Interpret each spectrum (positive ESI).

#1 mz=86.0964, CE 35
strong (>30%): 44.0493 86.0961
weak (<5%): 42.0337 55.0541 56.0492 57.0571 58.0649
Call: Composition C5H12N+; not identified further. (p = 1.00). RT 6.0 min.
Peaks:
- m/z 86.0961 C5H12N+ precursor
- m/z 58.0649 C3H8N+
- m/z 44.0493 C2H6N+

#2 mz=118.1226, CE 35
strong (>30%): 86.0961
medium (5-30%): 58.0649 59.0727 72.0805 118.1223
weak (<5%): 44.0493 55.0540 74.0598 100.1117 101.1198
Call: Composition C6H16NO+; not identified further. (p = 1.00). RT 6.0 min.
Peaks:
- m/z 118.1223 C6H16NO+ precursor
- m/z 86.0961 C5H12N+
- m/z 72.0805 C4H10N+
- m/z 58.0649 C3H8N+

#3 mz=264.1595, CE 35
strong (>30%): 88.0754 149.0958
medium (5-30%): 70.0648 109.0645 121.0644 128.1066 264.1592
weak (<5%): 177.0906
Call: C15H22NO3+; most likely C15H21NO3 as [M+H]+. No structure assigned. Class: Organooxygen compounds. (p = 0.99). RT 6.0 min.
Candidates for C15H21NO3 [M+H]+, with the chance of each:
- 0.49 1-(4-methoxyphenyl)-2-methyl-2-morpholin-4-ylpropan-1-one, COc1ccc(C(=O)C(C)(C)N2CCOCC2)cc1
- 0.26 1-(3-methoxyphenyl)-2-methyl-2-morpholin-4-ylpropan-1-one, COc1cccc(C(=O)C(C)(C)N2CCOCC2)c1
- 0.25 other
Peaks:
- m/z 264.1592 C15H22NO3+ precursor
- m/z 149.0958 C10H13O+
- m/z 128.1066 C7H14NO+
- m/z 121.0644 C8H9O+
- m/z 109.0645 C7H9O+
- m/z 88.0754 C4H10NO+
- m/z 70.0648 C4H8N+

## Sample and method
Organism or sample type: Homo sapiens
Instrument: Thermo Orbitrap Fusion Lumos Tribrid
This injection: time: day 28 after CAR T infusion; clinical group: leukemia, long-term responder to CD19 CAR T therapy; material: bone marrow serum; treatment: CD19 CAR T cell therapy; method: HILIC positive; sample source: Bone marrow serum
Dataset: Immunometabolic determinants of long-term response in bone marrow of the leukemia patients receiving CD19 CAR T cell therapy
